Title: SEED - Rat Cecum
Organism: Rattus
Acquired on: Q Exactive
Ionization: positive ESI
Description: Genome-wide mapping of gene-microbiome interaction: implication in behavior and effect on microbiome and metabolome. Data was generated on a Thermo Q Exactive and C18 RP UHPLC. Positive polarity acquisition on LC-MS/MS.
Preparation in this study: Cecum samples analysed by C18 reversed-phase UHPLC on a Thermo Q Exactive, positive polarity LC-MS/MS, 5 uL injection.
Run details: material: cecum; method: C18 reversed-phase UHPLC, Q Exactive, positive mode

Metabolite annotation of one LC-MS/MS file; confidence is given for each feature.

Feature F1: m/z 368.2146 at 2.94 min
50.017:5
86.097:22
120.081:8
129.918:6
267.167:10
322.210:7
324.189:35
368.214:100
Likely formula C16H31N3O5 ([M+Na]+, ion C16H31N3NaO5+). Class: Polypeptides. Confidence 0.96.
Assigned peaks: 368.214 C16H31N3NaO5+ precursor | 324.189 C14H27N3NaO4+ | 322.210 C15H29N3NaO3+ | 267.167 C12H24N2NaO3+ | 120.081 C8H10N+ | 86.097 C5H12N+

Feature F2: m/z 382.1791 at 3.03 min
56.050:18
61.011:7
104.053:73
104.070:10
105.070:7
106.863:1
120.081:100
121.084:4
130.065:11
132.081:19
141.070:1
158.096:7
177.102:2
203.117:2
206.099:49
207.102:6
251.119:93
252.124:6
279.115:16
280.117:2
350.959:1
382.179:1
Likely formula C18H27N3O4S ([M+H]+, ion C18H28N3O4S+). Confidence 0.96.
Assigned peaks: 382.179 C18H28N3O4S+ precursor | 279.115 C14H19N2O2S+ | 206.099 C12H16NS+ | 158.096 C11H12N+ | 132.081 C9H10N+ | 130.065 C9H8N+ | 120.081 C8H10N+ | 105.070 C8H9+ | 104.070 C4H10NO2+ | 104.053 C4H10NS+ | 61.011 C2H5S+ | 56.050 C3H6N+

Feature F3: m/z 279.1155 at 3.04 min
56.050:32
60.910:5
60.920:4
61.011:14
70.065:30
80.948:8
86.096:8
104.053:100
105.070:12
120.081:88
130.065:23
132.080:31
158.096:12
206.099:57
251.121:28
Best ion formula, uncertain: C14H19N2O2S+. Class: Carboxylic acids and derivatives. Confidence 0.85. Co-elutes with F2, which gives this ion as a fragment: possibly formed in the source.
Assigned peaks: 251.121 C13H19N2OS+ | 206.099 C12H16NS+ | 158.096 C11H12N+ | 132.080 C9H10N+ | 130.065 C9H8N+ | 120.081 C8H10N+ | 105.070 C8H9+ | 104.053 C4H10NS+ | 86.096 C5H12N+ | 70.065 C4H8N+ | 61.011 C2H5S+ | 56.050 C3H6N+

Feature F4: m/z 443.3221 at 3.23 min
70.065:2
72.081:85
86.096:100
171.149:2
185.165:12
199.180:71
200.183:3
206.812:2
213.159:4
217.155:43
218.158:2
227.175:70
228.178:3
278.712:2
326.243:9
Likely formula C22H42N4O5 ([M+H]+, ion C22H43N4O5+). Class: Polypeptides. Confidence 0.97.
Assigned peaks: 326.243 C17H32N3O3+ | 227.175 C12H23N2O2+ | 217.155 C10H21N2O3+ | 213.159 C11H21N2O2+ | 199.180 C11H23N2O+ | 185.165 C10H21N2O+ | 86.096 C5H12N+ | 72.081 C4H10N+

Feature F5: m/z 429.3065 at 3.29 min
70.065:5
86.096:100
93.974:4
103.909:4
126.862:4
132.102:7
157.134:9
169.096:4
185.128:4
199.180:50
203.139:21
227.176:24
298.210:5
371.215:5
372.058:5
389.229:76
Likely formula C21H40N4O5 ([M+H]+, ion C21H41N4O5+). Confidence 0.95.
Assigned peaks: 227.176 C12H23N2O2+ | 203.139 C9H19N2O3+ | 199.180 C11H23N2O+ | 185.128 C9H17N2O2+ | 169.096 C8H13N2O2+ | 157.134 C8H17N2O+ | 132.102 C6H14NO2+ | 86.096 C5H12N+ | 70.065 C4H8N+

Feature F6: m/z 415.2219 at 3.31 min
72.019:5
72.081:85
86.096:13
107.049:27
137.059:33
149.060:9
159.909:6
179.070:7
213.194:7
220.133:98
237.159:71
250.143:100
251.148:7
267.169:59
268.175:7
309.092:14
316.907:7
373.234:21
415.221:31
Likely formula C23H30N2O5 ([M+H]+, ion C23H31N2O5+). Class: Phenols. Confidence 0.99.
Possible structures for C23H30N2O5 [M+H]+ (probability): 0.21 COc1cc(CCC(=O)NCCCCNC(=O)CCc2ccc(O)cc2)ccc1O (in silico) | 0.79 something else
Assigned peaks: 415.221 C23H31N2O5+ precursor | 267.169 C14H23N2O3+ | 250.143 C14H20NO3+ | 237.159 C13H21N2O2+ | 220.133 C13H18NO2+ | 179.070 C10H11O3+ | 149.060 C9H9O2+ | 137.059 C8H9O2+ | 107.049 C7H7O+ | 86.096 C5H12N+ | 72.081 C4H10N+

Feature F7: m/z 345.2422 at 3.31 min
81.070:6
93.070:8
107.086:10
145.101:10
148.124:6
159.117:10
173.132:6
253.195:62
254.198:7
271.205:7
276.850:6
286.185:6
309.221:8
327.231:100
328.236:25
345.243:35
Composition C22H33O3+; not identified further. Class: Steroids and steroid derivatives. Confidence 0.99.
Assigned peaks: 345.243 C22H33O3+ precursor | 327.231 C22H31O2+ | 309.221 C22H29O+ | 271.205 C19H27O+ | 253.195 C19H25+ | 173.132 C13H17+ | 159.117 C12H15+ | 145.101 C11H13+ | 107.086 C8H11+ | 93.070 C7H9+ | 81.070 C6H9+

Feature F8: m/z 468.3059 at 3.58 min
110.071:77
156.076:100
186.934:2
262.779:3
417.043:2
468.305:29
Composition C24H42N3O6+; not identified further. Confidence 0.96.
Assigned peaks: 468.305 C24H42N3O6+ precursor | 156.076 C6H10N3O2+ | 110.071 C5H8N3+
